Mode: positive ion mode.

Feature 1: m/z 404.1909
(105.0709, 4%) (C8H9+)
(140.0692, 4%)
(149.1341, 6%)
(166.0514, 4%)
(232.9296, 6%)
(241.1242, 4%)
(287.1317, 4%)
(297.1155, 4%)
(315.1276, 17%)
(318.2151, 4%)
(333.1330, 100%) (C18H21O6+)
(334.1368, 27%)
(351.1501, 13%)
(352.1513, 4%)
ID: Ion C18H30NO9+, likely [M+NH4]+ of C18H26O9; structure open. (p = 0.91). RT = 185 s.
Ranked candidates for C18H26O9 [M+NH4]+: O=C(O)CCC1(CCC(=O)O)CCCC(CCC(=O)O)(CCC(=O)O)C1=O: 17%; O=C(O)CCC1(CCC(=O)O)CCCC2(CCC(=O)O)CCC(=O)OC12O: 5%; O=C(O)CC(CCCC1=CCC(CCCC(CC(=O)O)C(=O)O)O1)C(=O)O: 5%; O=C(O)CCC1(CCC(=O)O)CCCC(=O)C1(CCC(=O)O)CCC(=O)O: 4%; none of these: 69%

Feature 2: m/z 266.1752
(85.0658, 10%) (C5H9O+)
(87.0449, 25%) (C4H7O2+)
(95.0861, 9%) (C7H11+)
(101.0972, 37%)
(105.0699, 100%) (C8H9+)
(113.0604, 11%) (C6H9O2+)
(122.0965, 35%) (C8H12N+)
(137.0613, 7%)
(148.0754, 60%) (C9H10NO+)
(216.1421, 25%)
(220.9090, 20%)
(248.1642, 87%) (C15H22NO2+)
(249.1717, 21%) (C15H23NO2+•)
(266.1755, 48%) (C15H24NO3+ precursor)
ID: The ion is C15H24NO3+. (p = 0.99). RT = 187 s

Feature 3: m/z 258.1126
(79.0544, 3%)
(97.0648, 3%)
(103.0544, 1%)
(105.0699, 100%) (C8H9+)
(106.0732, 10%)
(163.0393, 1%)
(167.0578, 2%)
(215.0703, 1%)
(230.1176, 7%) (C14H16NO2+)
(231.1202, 1%)
(258.1122, 79%) (C15H16NO3+ precursor)
ID: The ion is C15H16NO3+. (p = 0.94). RT = 187 s

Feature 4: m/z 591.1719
(85.0285, 28%) (C4H5O2+)
(313.0697, 100%) (C17H13O6+)
(314.0789, 20%) (C17H14O6+•)
(337.0769, 16%) (C12H17O11+)
(339.0923, 21%) (C12H19O11+)
(343.0874, 23%) (C11H19O12+)
(353.1085, 20%) (C13H21O11+)
(367.0873, 15%) (C13H19O12+)
(381.0965, 33%) (C21H17O7+)
(409.0919, 73%) (C22H17O8+)
(410.1030, 17%)
(427.1025, 98%) (C22H19O9+)
(428.1136, 25%)
(445.1132, 60%) (C22H21O10+)
ID: Ion C28H31O14+, likely [M+H]+ of C28H30O14; structure open. Class: Flavonoids. (p = 0.97). RT = 189 s.
Ranked candidates for C28H30O14 [M+H]+: COc1cc(-c2cc(=O)c3c(O)c(C4OC(C)C(O)C(=O)C4OC4OC(C)C(O)C(O)C4O)c(O)cc3o2)ccc1O (in silico): 13%; none of these: 87%

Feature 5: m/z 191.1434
(85.0649, 20%) (C5H9O+)
(105.0699, 28%) (C8H9+)
(107.0855, 56%) (C8H11+)
(109.1012, 62%) (C8H13+)
(121.1012, 63%) (C9H13+)
(123.0804, 39%) (C8H11O+)
(131.0855, 40%) (C10H11+)
(133.0648, 22%) (C9H9O+)
(133.1012, 31%) (C10H13+)
(135.0804, 32%) (C9H11O+)
(147.1169, 26%) (C11H15+)
(167.9793, 27%)
(173.1325, 56%) (C13H17+)
(191.1429, 100%) (C13H19O+ precursor)
ID: The ion is C13H19O+. (p = 1.00). RT = 192 s.
Ranked candidates for C13H18O [M+H]+: 4-(2,6,6-trimethylcyclohex-2-en-1-ylidene)but-3-en-2-one, CC(=O)C=C=C1C(C)=CCCC1(C)C: 32%; 4-[(E)-but-2-enylidene]-3,5,5-trimethylcyclohex-2-en-1-one, CC=CC=C1C(C)=CC(=O)CC1(C)C: 7%; none of these: 61%

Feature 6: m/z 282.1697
(79.0551, 11%) (C6H7+)
(81.0707, 10%) (C6H9+)
(91.0550, 11%) (C7H7+)
(93.0708, 12%) (C7H9+)
(105.0709, 11%) (C8H9+)
(107.0865, 7%) (C8H11+)
(119.0871, 8%)
(122.0602, 13%) (C7H8NO+)
(232.1364, 8%)
(250.1436, 32%) (C14H20NO3+)
(252.1588, 15%) (C14H22NO3+)
(264.1592, 100%) (C15H22NO3+)
(265.1617, 18%)
(266.1751, 31%)
ID: The ion is C15H24NO4+. (p = 0.98). RT = 193 s

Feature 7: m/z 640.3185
(79.0545, 7%) (C6H7+)
(85.0288, 3%)
(91.0548, 3%)
(93.0701, 10%) (C7H9+)
(105.0706, 4%)
(121.0654, 3%)
(147.1169, 11%) (C11H15+)
(161.1335, 4%)
(171.1169, 10%) (C13H15+)
(189.1305, 4%)
(207.1379, 10%) (C13H19O2+)
(281.1743, 100%) (C16H25O4+)
(282.1777, 18%)
(299.1849, 3%)
ID: Ion C28H50NO15+, likely [M+NH4]+ of C28H46O15; structure open. (p = 0.98). RT = 194 s

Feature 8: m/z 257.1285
(97.0649, 15%) (C6H9O+)
(140.0681, 15%)
(163.0411, 8%)
(184.1119, 10%) (C13H14N+)
(200.0971, 9%)
(202.1227, 11%) (C13H16NO+)
(212.1070, 22%) (C14H14NO+)
(228.0890, 22%) (C13H12N2O2+•)
(229.0975, 30%) (C13H13N2O2+)
(229.1333, 61%) (C14H17N2O+)
(230.1205, 22%)
(230.1402, 12%)
(242.1051, 33%) (C14H14N2O2+•)
(257.1281, 100%) (C15H17N2O2+ precursor)
ID: The ion is C15H17N2O2+. (p = 1.00). RT = 195 s

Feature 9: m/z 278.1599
(80.9481, 32%)
(109.1012, 29%) (C8H13+)
(133.1012, 73%) (C10H13+)
(149.0255, 27%)
(151.1119, 76%) (C10H15O+)
(169.1225, 45%) (C10H17O2+)
(179.1096, 19%)
(197.1200, 19%)
(213.9260, 19%)
(215.0623, 17%)
(215.1277, 100%) (C11H19O4+)
(216.1351, 14%)
(261.1371, 21%)
(266.0662, 31%)
ID: Ion C12H24NO6+, likely [M+NH4]+ of C12H20O6; structure open. (p = 0.97). RT = 197 s

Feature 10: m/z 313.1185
(84.9606, 3%)
(105.0699, 32%) (C8H9+)
(106.0744, 3%)
(110.0615, 3%)
(130.0667, 3%)
(138.0550, 8%) (C7H8NO2+)
(148.0756, 9%) (C9H10NO+)
(166.0500, 100%) (C8H8NO3+)
(167.0538, 11%)
(192.9134, 3%)
(232.9291, 4%)
(248.9006, 6%)
(266.9107, 4%)
(281.1358, 5%)
ID: Ion C17H17N2O4+, likely [M+H]+ of C17H16N2O4; structure open. (p = 0.90). RT = 199 s.
Ranked candidates for C17H16N2O4 [M+H]+: COc1ccc2c(c1)oc(=O)n2C(=O)NCCc1ccccc1 (in silico): 8%; COc1ccc2oc(=O)n(C(=O)NCCc3ccccc3)c2c1 (in silico): 6%; none of these: 86%

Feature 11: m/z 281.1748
(79.0544, 100%) (C6H7+)
(81.0700, 55%) (C6H9+)
(83.0493, 24%) (C5H7O+)
(91.0543, 57%) (C7H7+)
(93.0700, 90%) (C7H9+)
(95.0855, 43%) (C7H11+)
(105.0700, 58%) (C8H9+)
(116.1071, 52%)
(119.0856, 35%) (C9H11+)
(129.0700, 30%) (C10H9+)
(147.1169, 65%) (C11H15+)
(161.1328, 23%) (C12H17+)
(171.1167, 43%) (C13H15+)
(281.1739, 66%) (C16H25O4+ precursor)
ID: The ion is C16H25O4+. (p = 1.00). RT = 201 s

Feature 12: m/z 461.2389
(79.0545, 22%) (C6H7+)
(91.0542, 14%) (C7H7+)
(93.0699, 22%) (C7H9+)
(105.0700, 18%) (C8H9+)
(107.0867, 10%)
(129.0710, 9%)
(147.1168, 30%) (C11H15+)
(161.1347, 9%)
(171.1167, 20%) (C13H15+)
(189.1302, 12%)
(207.1380, 19%) (C13H19O2+)
(281.0958, 12%)
(281.1741, 100%) (C16H25O4+)
(282.1777, 24%)
ID: Ion C22H37O10+, likely [M+H]+ of C22H36O10; structure open. (p = 0.94). RT = 202 s

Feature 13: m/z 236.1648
(109.0523, 7%)
(122.0601, 11%) (C7H8NO+)
(136.0757, 100%) (C8H10NO+)
(137.0844, 16%) (C8H11NO+•)
(150.1278, 27%) (C10H16N+)
(152.0707, 7%) (C8H10NO2+)
(167.0341, 13%)
(167.0941, 89%) (C9H13NO2+•)
(168.1004, 9%)
(176.1461, 7%)
(196.0602, 7%)
(204.1387, 11%) (C13H18NO+)
(208.1697, 7%) (C13H22NO+)
(236.1644, 90%) (C14H22NO2+ precursor)
ID: The ion is C14H22NO2+. (p = 0.99). RT = 203 s

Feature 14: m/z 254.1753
(122.0600, 10%) (C7H8NO+)
(136.0757, 51%) (C8H10NO+)
(137.0843, 9%)
(140.0706, 17%) (C7H10NO2+)
(150.1278, 20%) (C10H16N+)
(152.0706, 3%)
(167.0941, 54%) (C9H13NO2+•)
(168.0977, 7%)
(176.1433, 5%) (C12H18N+)
(204.1382, 9%) (C13H18NO+)
(208.1697, 5%) (C13H22NO+)
(236.1645, 100%) (C14H22NO2+)
(237.1678, 20%)
(254.1749, 5%) (C14H24NO3+ precursor)
ID: Ion C14H24NO3+, likely [M+H]+ of C14H23NO3; structure open. (p = 0.95). RT = 204 s

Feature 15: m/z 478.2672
(79.0550, 9%) (C6H7+)
(81.0706, 4%)
(93.0698, 16%) (C7H9+)
(105.0710, 8%)
(107.0867, 4%)
(119.0861, 5%) (C9H11+)
(145.1025, 4%)
(147.1167, 16%) (C11H15+)
(161.1342, 4%)
(171.1170, 17%) (C13H15+)
(189.1299, 10%)
(207.1411, 15%)
(281.1743, 100%) (C16H25O4+)
(282.1783, 16%)
ID: Ion C22H40NO10+, likely [M+NH4]+ of C22H36O10; structure open. (p = 0.98). RT = 209 s

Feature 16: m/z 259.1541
(79.0545, 25%) (C6H7+)
(81.0700, 25%) (C6H9+)
(107.0491, 31%) (C7H7O+)
(121.1012, 95%) (C9H13+)
(131.0872, 25%)
(135.1168, 48%) (C10H15+)
(145.1030, 51%)
(149.0960, 35%) (C10H13O+)
(163.1117, 100%) (C11H15O+)
(173.0962, 45%) (C12H13O+)
(181.1222, 31%) (C11H17O2+)
(191.1066, 83%) (C12H15O2+)
(227.1278, 76%) (C12H19O4+)
(259.1539, 58%) (C13H23O5+ precursor)
ID: Ion C13H23O5+, likely [M+H]+ of C13H22O5; structure open. (p = 0.99). RT = 212 s

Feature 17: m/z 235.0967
(117.0700, 7%) (C9H9+)
(149.0601, 8%) (C9H9O2+)
(161.0961, 9%) (C11H13O+)
(175.0752, 25%) (C11H11O2+)
(177.0545, 12%) (C10H9O3+)
(177.0909, 16%) (C11H13O2+)
(179.1091, 7%)
(189.0910, 19%) (C12H13O2+)
(196.0602, 8%)
(203.0703, 100%) (C12H11O3+)
(204.0743, 15%)
(205.0887, 7%)
(217.0858, 13%) (C13H13O3+)
(235.0965, 25%) (C13H15O4+ precursor)
ID: Ion C13H15O4+, likely [M+H]+ of C13H14O4; structure open. (p = 0.90). RT = 214 s

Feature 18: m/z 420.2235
(79.0544, 4%)
(81.0700, 100%) (C6H9+)
(82.0734, 7%)
(85.0285, 8%) (C4H5O2+)
(87.0079, 3%)
(95.0855, 16%) (C7H11+)
(97.0284, 7%) (C5H5O2+)
(105.0183, 10%) (C3H5O4+)
(109.0284, 3%)
(127.0390, 13%) (C6H7O3+)
(137.1325, 32%) (C10H17+)
(138.1359, 5%)
(145.0496, 7%) (C6H9O4+)
(231.0494, 3%)
ID: Ion C19H34NO9+, likely [M+NH4]+ of C19H30O9; structure open. (p = 0.98). RT = 214 s.
Ranked candidates for C19H30O9 [M+NH4]+: C=CC(C)(CCC=C(C)C)OC1OC(COC(=O)CC(=O)O)C(O)C(O)C1O: 44%; CC(C)=CCCC(C)=CCOC1OC(COC(=O)CC(=O)O)C(O)C(O)C1O: 33%; none of these: 23%

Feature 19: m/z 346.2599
(81.0700, 34%) (C6H9+)
(93.0700, 19%) (C7H9+)
(95.0856, 20%) (C7H11+)
(107.0854, 31%) (C8H11+)
(109.1012, 50%) (C8H13+)
(119.0856, 19%) (C9H11+)
(133.1013, 24%) (C10H13+)
(155.1067, 29%) (C9H15O2+)
(173.1173, 100%) (C9H17O3+)
(189.1149, 20%) (C12H15NO+•)
(195.1379, 36%)
(275.2001, 75%) (C18H27O2+)
(276.2034, 20%)
(305.0888, 40%)
ID: Ion C18H36NO5+, likely [M+NH4]+ of C18H32O5; structure open. Class: Fatty Acyls. (p = 0.96). RT = 215 s

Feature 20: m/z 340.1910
(80.9485, 7%)
(81.0705, 4%) (C6H9+)
(104.1078, 7%) (C5H14NO+)
(105.0699, 100%) (C8H9+)
(106.0740, 3%)
(109.1022, 9%) (C8H13+)
(122.0964, 60%) (C8H12N+)
(123.1180, 4%)
(169.0287, 8%)
(173.0964, 20%) (C12H13O+)
(201.0910, 35%) (C13H13O2+)
(219.1037, 5%)
(229.1478, 8%)
(307.1957, 3%)
ID: Best ion formula, uncertain: C21H26NO3+. (p = 0.86). RT = 216 s

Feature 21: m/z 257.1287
(184.1120, 8%) (C13H14N+)
(197.0834, 6%)
(200.0939, 8%) (C12H12N2O+•)
(201.1385, 8%) (C13H17N2+)
(212.1071, 19%) (C14H14NO+)
(228.0889, 28%) (C13H12N2O2+•)
(229.0977, 32%) (C13H13N2O2+)
(229.1334, 64%) (C14H17N2O+)
(230.1367, 12%)
(240.1018, 6%) (C15H14NO2+)
(241.0970, 7%) (C14H13N2O2+)
(242.1049, 40%) (C14H14N2O2+•)
(243.1080, 8%)
(257.1283, 100%) (C15H17N2O2+ precursor)
ID: The ion is C15H17N2O2+. (p = 1.00). RT = 218 s

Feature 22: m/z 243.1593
(81.0337, 88%) (C5H5O+)
(81.0707, 21%) (C6H9+)
(83.0856, 39%) (C6H11+)
(91.0551, 20%) (C7H7+)
(95.0491, 39%) (C6H7O+)
(119.0869, 33%)
(121.1024, 21%)
(133.1025, 20%)
(147.1186, 21%)
(157.1034, 24%)
(175.1120, 36%) (C12H15O+)
(193.1222, 100%) (C12H17O2+)
(211.1329, 47%) (C12H19O3+)
(217.0863, 37%)
ID: Ion C13H23O4+, likely [M+H]+ of C13H22O4; structure open. (p = 0.94). RT = 219 s

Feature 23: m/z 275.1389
(81.0708, 10%) (C6H9+)
(91.0551, 9%) (C7H7+)
(105.0704, 6%) (C8H9+)
(119.0866, 9%)
(133.1026, 11%)
(140.0706, 65%) (C7H10NO2+)
(188.0728, 9%)
(202.0893, 12%)
(210.9507, 16%)
(229.1342, 17%) (C14H17N2O+)
(230.1174, 31%) (C14H16NO2+)
(258.1119, 100%) (C15H16NO3+)
(259.1160, 21%)
(275.1386, 18%) (C15H19N2O3+ precursor)
ID: The ion is C15H19N2O3+. (p = 0.98). RT = 220 s

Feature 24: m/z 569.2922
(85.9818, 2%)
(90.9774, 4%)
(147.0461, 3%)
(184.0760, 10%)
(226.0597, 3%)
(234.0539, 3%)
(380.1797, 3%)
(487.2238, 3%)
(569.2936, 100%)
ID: Unassigned. RT = 222 s

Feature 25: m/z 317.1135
(162.0565, 5%)
(227.0819, 24%) (C13H11N2O2+)
(241.0970, 36%) (C14H13N2O2+)
(242.0826, 7%)
(242.1047, 84%) (C14H14N2O2+•)
(243.0900, 8%)
(243.1123, 15%) (C14H15N2O2+)
(258.1043, 14%)
(285.0874, 23%) (C15H13N2O4+)
(286.0937, 5%)
(299.1022, 31%) (C16H15N2O4+)
(300.0784, 4%)
(300.1097, 100%) (C16H16N2O4+•)
(301.1140, 20%)
ID: Best ion formula, uncertain: C16H17N2O5+. (p = 0.65). RT = 224 s.
Ranked candidates for C16H16N2O5 [M+H]+: COC(=O)c1c(C)nc(C)c(C(=O)OC)c1-c1ccc[n+]([O-])c1: 35%; Streptoarylpyrazole A, COC(=O)C=Cc1ccc(-n2cc[n+]([O-])c(C)c2=O)c(OC)c1: 13%; none of these: 52%

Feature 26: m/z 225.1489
(81.0337, 100%) (C5H5O+)
(81.0700, 16%) (C6H9+)
(83.0493, 19%) (C5H7O+)
(83.0856, 48%) (C6H11+)
(91.0542, 18%) (C7H7+)
(95.0491, 44%) (C6H7O+)
(105.0699, 16%) (C8H9+)
(111.0804, 18%) (C7H11O+)
(119.0856, 17%) (C9H11+)
(147.1168, 22%) (C11H15+)
(157.1012, 23%) (C12H13+)
(162.0074, 24%)
(175.1117, 31%) (C12H15O+)
(193.1223, 81%) (C12H17O2+)
ID: Ion C13H21O3+, likely [M+H]+ of C13H20O3; structure open. (p = 0.99). RT = 231 s.
Ranked candidates for C13H20O3 [M+H]+: methyl 8-(furan-2-yl)octanoate, COC(=O)CCCCCCCc1ccco1: 35%; none of these: 65%

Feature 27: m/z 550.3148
(86.0966, 11%) (C5H12N+)
(104.1070, 4%) (C5H14NO+)
(124.9999, 5%) (C2H6O4P+)
(147.0443, 3%)
(184.0734, 100%) (C5H15NO4P+)
(185.0772, 6%)
(532.2998, 1%)
(550.3139, 5%) (C26H49NO9P+ precursor)
ID: The ion is C26H49NO9P+. Class: Glycerophospholipids. (p = 0.92). RT = 247 s

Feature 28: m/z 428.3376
(88.1121, 8%) (C5H14N+)
(198.1490, 8%) (C11H20NO2+)
(200.2009, 8%) (C12H26NO+)
(254.2112, 54%) (C15H28NO2+)
(255.2143, 8%)
(272.2215, 100%) (C15H30NO3+)
(273.2248, 17%)
(286.2370, 85%) (C16H32NO3+)
(287.2403, 18%)
(291.1947, 8%)
(350.3054, 8%) (C22H40NO2+)
(410.3264, 61%) (C24H44NO4+)
(411.3300, 20%)
(428.3369, 19%) (C24H46NO5+ precursor)
ID: Best ion formula, uncertain: C24H46NO5+. (p = 0.88). RT = 252 s

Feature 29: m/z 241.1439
(79.0544, 7%) (C6H7+)
(81.0700, 7%) (C6H9+)
(93.0699, 13%) (C7H9+)
(95.0855, 17%) (C7H11+)
(107.0855, 12%) (C8H11+)
(119.0855, 6%) (C9H11+)
(121.1011, 10%) (C9H13+)
(135.1168, 41%) (C10H15+)
(145.1012, 21%) (C11H13+)
(163.1117, 71%) (C11H15O+)
(164.1151, 11%)
(181.1222, 12%) (C11H17O2+)
(227.1278, 100%) (C12H19O4+)
(228.1311, 17%)
ID: Ion C13H21O4+, likely [M+H]+ of C13H20O4; structure open. (p = 0.99). RT = 253 s

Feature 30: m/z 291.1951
(79.0543, 39%) (C6H7+)
(81.0700, 47%) (C6H9+)
(91.0541, 32%) (C7H7+)
(105.0701, 35%) (C8H9+)
(107.0855, 36%) (C8H11+)
(109.0649, 48%) (C7H9O+)
(117.0698, 32%) (C9H9+)
(119.0855, 39%) (C9H11+)
(131.0856, 41%) (C10H11+)
(135.0804, 81%) (C9H11O+)
(145.1013, 40%) (C11H13+)
(217.1592, 39%)
(273.1848, 60%) (C18H25O2+)
(291.1946, 100%) (C18H27O3+ precursor)
ID: Level 3: related to the [M+H-H2O]+ ion of FA 18:4+1O, CCC=CCC1C(=O)C=CC1CCCCCCCC(=O)O, with +O (+15.9949 Da). Ion formula C18H27O3+. The link is tentative. RT = 254 s

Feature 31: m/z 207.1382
(79.0544, 32%) (C6H7+)
(81.0699, 14%) (C6H9+)
(84.9597, 65%)
(91.0542, 28%) (C7H7+)
(93.0698, 100%) (C7H9+)
(102.9702, 13%)
(105.0698, 18%) (C8H9+)
(143.9967, 24%)
(145.1011, 11%) (C11H13+)
(147.1167, 53%) (C11H15+)
(166.0497, 11%)
(171.1167, 27%) (C13H15+)
(189.1272, 13%) (C13H17O+)
(207.1379, 25%) (C13H19O2+ precursor)
ID: The ion is C13H19O2+. (p = 1.00). RT = 255 s

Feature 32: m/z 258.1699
(93.0700, 3%)
(95.0855, 7%) (C7H11+)
(107.0856, 4%)
(119.0855, 3%)
(121.1012, 3%)
(135.1168, 17%) (C10H15+)
(145.1012, 8%) (C11H13+)
(163.1118, 31%) (C11H15O+)
(164.1151, 5%)
(181.1222, 7%) (C11H17O2+)
(209.1168, 3%)
(227.1279, 100%) (C12H19O4+)
(228.1312, 16%)
(241.1433, 7%) (C13H21O4+)
ID: Ion C13H24NO4+, likely [M+NH4]+ of C13H20O4; structure open. (p = 0.99). RT = 255 s

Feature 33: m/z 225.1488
(79.0544, 58%) (C6H7+)
(81.0700, 27%) (C6H9+)
(83.0492, 25%) (C5H7O+)
(91.0542, 42%) (C7H7+)
(93.0699, 100%) (C7H9+)
(95.0855, 23%) (C7H11+)
(105.0698, 33%) (C8H9+)
(107.0855, 22%) (C8H11+)
(119.0855, 22%) (C9H11+)
(135.1167, 19%) (C10H15+)
(145.1011, 19%) (C11H13+)
(147.1168, 61%) (C11H15+)
(163.1117, 26%)
(171.1168, 34%) (C13H15+)
ID: Level 3: related to the [M+H-H2O]+ ion of Brassylic acid, O=C(O)CCCCCCCCCCCC(=O)O, with -H2 (-2.0157 Da). Ion formula C13H21O3+. The link is tentative. RT = 255 s

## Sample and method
Organism or sample type: Zea mays with Bacillus subtilis
MS platform: Q-Exactive
Preparation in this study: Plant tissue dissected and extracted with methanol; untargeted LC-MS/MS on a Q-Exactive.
Material: corn plant tissue
Treatment: Bacillus subtilis inoculation
Extract: methanol
Data set: Corn-Bacillus Interaction V
Accession: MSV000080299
